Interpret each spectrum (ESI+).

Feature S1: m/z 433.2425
416.2360:57 415.2324:407[C21H35O8+ (H2O lost)] 397.2214:161[C21H33O7+ (2 H2O lost)] 246.1415:90 245.1381:999[C12H21O5+ (C9H16O4 lost)] 228.1310:70 227.1275:910[C12H19O4+] 189.1120:736[C9H17O4+] 171.1013:135[C9H15O3+] 153.0909:72[C9H13O2+] 143.1066:48[C8H15O2+] 135.0803:63[C9H11O+] 125.0960:644[C8H13O+] 107.0855:108[C8H11+] 97.1011:398[C7H13+] 83.0854:107[C6H11+] 67.0543:56[C5H7+] 55.0545:68[C4H7+]
Identity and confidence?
Best ion formula, uncertain: C21H37O9+. Elutes at 4.8 min.

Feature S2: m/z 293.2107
293.2110:999[C18H29O3+ (precursor)] 275.2005:730[C18H27O2+ (H2O lost)] 275.1645:452 189.1272:401[C13H17O+ (C5H12O2 lost)] 155.1064:442[C9H15O2+ (C9H14O lost)] 149.0960:480[C10H13O+ (C8H16O2 lost)] 147.1166:448[C11H15+ (C7H14O3 lost)] 127.1116:558[C8H15O+ (C10H14O2 lost)] 125.0960:461[C8H13O+ (C10H16O2 lost)] 123.0803:594[C8H11O+ (C10H18O2 lost)] 109.1011:388[C8H13+ (C10H16O3 lost)] 107.0854:622[C8H11+ (C10H18O3 lost)] 99.0804:402[C6H11O+ (C12H18O2 lost)] 99.0440:688[C5H7O2+ (C13H22O lost)] 95.0855:500[C7H11+ (C11H18O3 lost)] 93.0698:459[C7H9+] 81.0699:411[C6H9+] 71.0492:395[C4H7O+]
Identity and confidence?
Ion formula C18H29O3+; adduct and structure open. Likely class: Fatty Acyls. (p = 1.00). Elutes at 4.8 min.

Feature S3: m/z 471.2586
471.2581:891[C24H39O9+ (precursor)] 301.0955:309 263.0799:186 245.1381:589[C12H21O5+] 245.0695:351 227.1276:999[C12H19O4+] 191.1066:206[C12H15O2+] 189.1121:380[C9H17O4+] 181.1222:272[C11H17O2+] 163.1116:377[C11H15O+] 139.1117:194[C9H15O+] 135.1167:176[C10H15+] 125.0960:615[C8H13O+] 121.1011:371[C9H13+] 107.0855:225[C8H11+] 97.1012:427[C7H13+] 83.0855:152[C6H11+] 81.0699:146[C6H9+]
What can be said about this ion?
Ion formula C24H39O9+; adduct and structure open. (p = 0.96). Elutes at 4.9 min.

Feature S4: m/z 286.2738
286.2743:999[C17H36NO2+ (precursor)] 254.0895:19 240.2319:26[C15H30NO+ (C2H6O lost)] 223.1120:16 186.2215:87[C12H28N+ (C5H8O2 lost)] 158.1901:28[C10H24N+ (C7H12O2 lost)] 147.0439:34 113.0596:325[C6H9O2+ (C11H27N lost)] 109.1011:18[C8H13+ (C9H23NO2 lost)] 101.0597:107[C5H9O2+ (C12H27N lost)] 97.0647:15[C6H9O+ (C11H27NO lost)] 95.0855:24[C7H11+ (C10H25NO2 lost)] 93.0698:17[C7H9+ (C10H27NO2 lost)] 83.0491:31[C5H7O+] 81.0699:23[C6H9+] 69.0699:40[C5H9+] 69.0335:18[C4H5O+] 55.0545:30[C4H7+]
What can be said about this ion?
Ion formula C17H36NO2+; adduct and structure open. (p = 0.99). Elutes at 4.9 min.
Candidates for C17H36NO2 [M]+, with the chance of each: CCCCCCCCCC[N+](C)(C)CCCCC(=O)O (in silico) 0.11; not listed 0.89

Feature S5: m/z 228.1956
228.1961:227[C13H26NO2+ (precursor)] 211.1688:149[C13H23O2+ (NH3 lost)] 211.1328:154 193.1587:419[C13H21O+ (H2O + NH3 lost)] 175.1480:791[C13H19+ (2 H2O + NH3 lost)] 147.1168:147[C11H15+ (C2H11NO2 lost)] 133.1011:249[C10H13+ (C3H13NO2 lost)] 119.0855:201[C9H11+ (C4H15NO2 lost)] 111.0804:189[C7H11O+ (C6H15NO lost)] 109.1012:937[C8H13+ (C5H13NO2 lost)] 97.1012:389[C7H13+ (C6H13NO2 lost)] 95.0855:999[C7H11+ (C6H15NO2 lost)] 93.0698:147[C7H9+ (C6H17NO2 lost)] 83.0855:510[C6H11+ (C7H15NO2 lost)] 81.0699:448[C6H9+ (C7H17NO2 lost)] 69.0699:229[C5H9+ (C8H17NO2 lost)] 67.0543:323[C5H7+ (C8H19NO2 lost)] 55.0545:181[C4H7+ (C9H19NO2 lost)]
Identity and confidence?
Ion formula C13H26NO2+; adduct and structure open. Likely class: Fatty Acyls. (p = 1.00). Elutes at 4.9 min.

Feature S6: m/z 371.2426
371.2431:947[C20H35O6+ (precursor)] 353.2327:180[C20H33O5+ (H2O lost)] 279.1949:144[C17H27O3+ (C3H8O3 lost)] 229.1431:297[C12H21O4+ (C8H14O2 lost)] 199.1326:250[C11H19O3+ (C9H16O3 lost)] 173.1172:388[C9H17O3+ (C11H18O3 lost)] 167.0700:198[C9H11O3+] 155.1066:179[C9H15O2+] 125.0960:517[C8H13O+] 109.1011:999[C8H13+] 107.0854:261[C8H11+] 97.1011:491[C7H13+] 95.0854:187[C7H11+] 83.0854:242[C6H11+] 81.0698:277[C6H9+] 79.0542:191[C6H7+] 67.0543:514[C5H7+] 55.0545:272[C4H7+]
Which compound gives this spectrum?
Ion C20H35O6+, likely [M+H]+ of C20H34O6; structure open. (p = 0.81). Elutes at 4.9 min.

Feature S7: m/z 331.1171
331.1174:999[C18H19O6+ (precursor)] 295.2263:54 277.2159:37 271.0964:64[C16H15O4+ (C2H4O2 lost)] 256.0727:34[C15H12O4+•] 253.0855:42[C16H13O3+ (C2H6O3 lost)] 243.1013:42[C15H15O3+ (C3H4O3 lost)] 238.0622:47[C15H10O3+•] 228.0776:33[C14H12O3+•] 225.0906:33[C15H13O2+ (C3H6O4 lost)] 211.0754:80[C14H11O2+ (C4H8O4 lost)] 183.0805:50[C13H11O+ (C5H8O5 lost)] 149.0596:83[C9H9O2+ (C9H10O4 lost)] 137.0598:64[C8H9O2+ (C10H10O4 lost)] 113.0960:39[C7H13O+] 99.0440:38[C5H7O2+] 95.0856:35[C7H11+] 81.0699:34[C6H9+]
Which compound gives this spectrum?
Ion C18H19O6+, likely [M+H]+ of C18H18O6; structure open. (p = 0.81). Elutes at 5.0 min.
Candidates for C18H18O6 [M+H]+, with the chance of each: COc1cc(C(C=O)=Cc2cc(OC)c(O)c(OC)c2)ccc1O (in silico) 0.08; Dehydrodiveratraldehyde, COc1cc(C=O)cc(-c2cc(C=O)cc(OC)c2OC)c1OC 0.03; not listed 0.89

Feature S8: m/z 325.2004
325.1990:323[C18H29O5+ (precursor)] 307.1898:437[C18H27O4+ (H2O lost)] 289.1787:315[C18H25O3+ (2 H2O lost)] 191.0701:400 185.0959:265 179.0700:291[C10H11O3+ (C8H18O2 lost)] 178.0622:752[C10H10O3+•] 177.0545:790[C10H9O3+ (C8H20O2 lost)] 153.0545:512[C8H9O3+ (C10H20O2 lost)] 147.0803:352[C10H11O+ (C8H18O4 lost)] 133.0647:938[C9H9O+ (C9H20O4 lost)] 123.0803:243[C8H11O+] 107.0854:210[C8H11+] 107.0490:999[C7H7O+] 99.0804:265[C6H11O+] 99.0440:294[C5H7O2+] 95.0854:349[C7H11+] 81.0699:226[C6H9+]
Best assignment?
Ion formula C18H29O5+; adduct and structure open. (p = 0.93). Elutes at 5.0 min.

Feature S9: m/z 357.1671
357.1683:91[C14H30O8P+ (precursor)] 257.0782:553[C8H18O7P+ (C6H12O lost)] 201.0155:83[C4H10O7P+ (C10H20O lost)] 183.0052:159 156.9895:293[C2H6O6P+] 142.1225:42 138.9790:112 137.0598:54 124.9996:45 101.0961:567[C6H13O+] 99.0442:42 98.9841:52[H4O4P+] 95.0855:54 83.0855:443[C6H11+] 81.0699:45 59.0494:94[C3H7O+] 57.0701:999[C4H9+] 55.0545:388[C4H7+]
What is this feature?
Level 3: related to the [M+H]+ ion of Bis(2-butoxyethyl) hydrogen phosphate, CCCCOCCOP(=O)(O)OCCOCCCC, with +C2H2O2 (+58.0055 Da). Likely C14H29O8P, observed as [M+H]+. The link is tentative. Elutes at 5.0 min.

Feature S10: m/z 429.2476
429.2482:999[C22H37O8+ (precursor)] 411.2375:252[C22H35O7+ (H2O lost)] 241.1431:308[C13H21O4+ (C9H16O4 lost)] 227.1274:277[C12H19O4+] 203.1276:527[C10H19O4+] 189.1121:549[C9H17O4+] 139.1117:577[C9H15O+] 125.0960:767[C8H13O+] 121.1011:431[C9H13+] 107.0854:205[C8H11+] 97.1011:673[C7H13+] 97.0647:131[C6H9O+] 95.0855:142[C7H11+] 93.0698:196[C7H9+] 83.0854:220[C6H11+] 81.0699:291[C6H9+] 69.0699:183[C5H9+] 55.0545:160[C4H7+]
What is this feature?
Ion formula C22H37O8+; adduct and structure open. (p = 0.98). Elutes at 5.0 min.

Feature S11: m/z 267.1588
267.1580:623[C15H23O4+ (precursor)] 249.1846:209 249.1483:734[C15H21O3+ (H2O lost)] 231.1378:999[C15H19O2+ (2 H2O lost)] 223.1326:272[C13H19O3+ (C2H4O lost)] 213.1274:256[C15H17O+ (3 H2O lost)] 209.1171:397[C12H17O3+ (C3H6O lost)] 206.1539:213 205.1222:252[C13H17O2+ (C2H6O2 lost)] 203.1430:227[C14H19O+ (CH2O2 + H2O lost)] 191.1066:333[C12H15O2+ (C3H8O2 lost)] 189.1273:247[C13H17O+ (C2H6O3 lost)] 167.1066:232[C10H15O2+ (C5H8O2 lost)] 109.0648:224[C7H9O+ (C8H14O3 lost)] 107.0855:223[C8H11+ (C7H12O4 lost)] 99.0440:743[C5H7O2+ (C10H16O2 lost)] 95.0854:211[C7H11+ (C8H12O4 lost)] 85.0648:308[C5H9O+ (C10H14O3 lost)]
What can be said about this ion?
Ion formula C15H23O4+; adduct and structure open. (p = 1.00). Elutes at 5.1 min.

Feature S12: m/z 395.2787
377.2700:256 359.2583:186[C23H35O3+ (2 H2O lost)] 221.1534:148[C14H21O2+ (C9H18O3 lost)] 189.1272:171[C13H17O+] 177.0546:185[C10H9O3+] 165.1275:138[C11H17O+] 155.1066:219[C9H15O2+] 127.1116:280[C8H15O+] 125.0960:999[C8H13O+] 109.1012:155[C8H13+] 107.0854:221[C8H11+] 99.0804:136[C6H11O+] 99.0440:178[C5H7O2+] 95.0855:156[C7H11+] 93.0698:144[C7H9+] 85.0648:148[C5H9O+] 71.0491:139[C4H7O+] 69.0335:159[C4H5O+]
Which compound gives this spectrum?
Ion formula C23H39O5+; adduct and structure open. (p = 0.98). Elutes at 5.2 min.

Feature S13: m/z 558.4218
541.3964:24 291.2169:22 233.1745:80[C12H25O4+] 175.1328:206[C9H19O3+] 143.1068:24 125.0960:35 117.0910:463[C6H13O2+] 115.0754:54[C6H11O2+] 107.0855:27 101.0961:23 99.0804:39 99.0440:20 89.0597:21 59.0494:999[C3H7O+] 57.0338:72[C3H5O+]
Which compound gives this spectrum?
C27H56O10, seen as [M+NH4]+; assigned to PPG (9), CC(O)COC(C)COC(C)COC(C)COC(C)COC(C)COC(C)COC(C)COC(C)CO. Likely class: Organooxygen compounds. (p = 0.91). Elutes at 5.2 min.
Candidates for C27H56O10 [M+NH4]+, with the chance of each: PPG (9), CC(O)COC(C)COC(C)COC(C)COC(C)COC(C)COC(C)COC(C)COC(C)CO 0.91; not listed 0.09

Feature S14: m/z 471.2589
453.2480:279[C24H37O8+ (H2O lost)] 283.1534:89[C15H23O5+ (C9H16O4 lost)] 245.1380:258[C12H21O5+] 228.1310:77 227.1276:999[C12H19O4+] 189.1120:178[C9H17O4+] 163.1116:233[C11H15O+] 145.1011:84[C11H13+] 137.1325:101[C10H17+] 135.1168:141[C10H15+] 125.0960:222[C8H13O+] 121.1012:68[C9H13+] 107.0855:110[C8H11+] 97.1012:131[C7H13+] 95.0855:114[C7H11+] 93.0699:72[C7H9+] 83.0855:68[C6H11+] 81.0698:80[C6H9+]
Which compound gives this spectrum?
Best ion formula, uncertain: C24H39O9+. (p = 0.89). Elutes at 5.3 min.

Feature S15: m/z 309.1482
309.1487:999[C20H21O3+ (precursor)] 277.1221:159[C19H17O2+ (CH4O lost)] 267.1015:153[C17H15O3+ (C3H6 lost)] 255.1013:127[C16H15O3+ (C4H6 lost)] 249.1275:98[C18H17O+ (C2H4O2 lost)] 235.0752:290[C16H11O2+ (C4H10O lost)] 229.0857:119[C14H13O3+ (C6H8 lost)] 185.0960:149[C13H13O+ (C7H8O2 lost)] 163.0752:101[C10H11O2+ (C10H10O lost)] 162.0674:377[C10H10O2+•] 161.0596:251[C10H9O2+ (C10H12O lost)] 157.0647:75[C11H9O+ (C9H12O2 lost)] 147.0803:132[C10H11O+ (C10H10O2 lost)] 147.0439:103[C9H7O2+ (C11H14O lost)] 137.0596:391[C8H9O2+ (C12H12O lost)] 133.0647:315[C9H9O+ (C11H12O2 lost)] 131.0491:78[C9H7O+ (C11H14O2 lost)] 107.0491:280[C7H7O+]
Annotation?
Ion formula C20H21O3+; adduct and structure open. (p = 0.98). Elutes at 5.3 min.

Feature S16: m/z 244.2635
244.2634:999[C15H34NO+ (precursor)] 227.0866:12 226.1802:56 189.1122:50 125.0960:61 107.0856:20 97.1012:55[C7H13+ (C8H21NO lost)] 95.0855:15[C7H11+ (C8H23NO lost)] 93.0697:10 85.1012:55[C6H13+ (C9H21NO lost)] 83.0855:23[C6H11+ (C9H23NO lost)] 81.0699:12[C6H9+ (C9H25NO lost)] 71.0856:104[C5H11+ (C10H23NO lost)] 67.0543:13[C5H7+ (C10H27NO lost)] 62.0603:198[C2H8NO+ (C13H26 lost)] 57.0702:112[C4H9+ (C11H25NO lost)] 57.0338:11[C3H5O+ (C12H29N lost)] 55.0545:17[C4H7+ (C11H27NO lost)]
What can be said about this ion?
Ion C15H34NO+, likely [M+H]+ of C15H33NO; structure open. (p = 0.97). Elutes at 5.3 min.
Candidates for C15H33NO [M+H]+, with the chance of each: 2-(tridecan-2-ylamino)ethanol, CCCCCCCCCCCC(C)NCCO 0.23; not listed 0.77

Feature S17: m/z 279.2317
279.2320:819[C18H31O2+ (precursor)] 261.1850:308 175.1480:560[C13H19+ (C5H12O2 lost)] 149.0232:610 135.1167:467[C10H15+ (C8H16O2 lost)] 133.1010:328[C10H13+ (C8H18O2 lost)] 125.0596:376[C7H9O2+ (C11H22 lost)] 121.1011:628[C9H13+ (C9H18O2 lost)] 119.0854:303[C9H11+ (C9H20O2 lost)] 111.0803:382[C7H11O+ (C11H20O lost)] 109.1011:582[C8H13+ (C10H18O2 lost)] 109.0647:365[C7H9O+ (C11H22O lost)] 107.0854:442[C8H11+ (C10H20O2 lost)] 95.0854:999[C7H11+ (C11H20O2 lost)] 93.0698:392[C7H9+ (C11H22O2 lost)] 81.0699:878[C6H9+ (C12H22O2 lost)] 69.0699:382[C5H9+] 67.0543:387[C5H7+]
Which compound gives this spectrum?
Ion formula C18H31O2+; adduct and structure open. (p = 1.00). Elutes at 5.4 min.

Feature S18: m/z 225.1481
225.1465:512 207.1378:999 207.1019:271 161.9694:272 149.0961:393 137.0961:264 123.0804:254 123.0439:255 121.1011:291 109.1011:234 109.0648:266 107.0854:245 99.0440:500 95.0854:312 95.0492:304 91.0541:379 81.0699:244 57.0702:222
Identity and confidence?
No annotation. Elutes at 5.4 min.

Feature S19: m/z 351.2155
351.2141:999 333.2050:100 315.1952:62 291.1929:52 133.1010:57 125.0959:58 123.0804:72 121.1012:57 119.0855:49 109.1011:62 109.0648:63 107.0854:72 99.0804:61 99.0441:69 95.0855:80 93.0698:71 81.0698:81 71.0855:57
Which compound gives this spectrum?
No confident match or formula. Elutes at 5.4 min.

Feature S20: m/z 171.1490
171.1491:999[C9H19N2O+ (precursor)] 153.0908:63 148.9769:94 148.0183:72 139.0389:27 130.0498:229 130.0078:28 125.0961:44[C8H13O+ (CH6N2 lost)] 111.0803:34[C7H11O+ (C2H8N2 lost)] 109.1009:26[C8H13+ (CH6N2O lost)] 107.0854:53[C8H11+ (CH8N2O lost)] 93.0699:34[C7H9+ (C2H10N2O lost)] 89.0709:584[C3H9N2O+ (C6H10 lost)] 84.0443:112[C4H6NO+ (C5H13N lost)] 83.0855:103[C6H11+ (C3H8N2O lost)] 72.0444:282[C3H6NO+ (C6H13N lost)] 69.0699:32[C5H9+ (C4H10N2O lost)] 55.0545:35[C4H7+ (C5H12N2O lost)]
What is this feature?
Ion C9H19N2O+, likely [M+H]+ of C9H18N2O; structure open. (p = 0.90). Elutes at 5.4 min.
Candidates for C9H18N2O [M+H]+, with the chance of each: 3-Cyclohexyl-1,1-dimethylurea, CN(C)C(=O)NC1CCCCC1 0.14; not listed 0.86

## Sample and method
Source given for the study: built environment
Instrument: Q Exactive
Preparation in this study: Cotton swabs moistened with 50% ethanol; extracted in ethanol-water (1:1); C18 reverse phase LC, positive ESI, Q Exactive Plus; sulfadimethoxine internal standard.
Sample metadata: extract: 50% ethanol; method: C18 positive ESI Q Exactive Plus; material: rubber surface swab; setting: teaching building; surface location: floor_by_exit
Dataset: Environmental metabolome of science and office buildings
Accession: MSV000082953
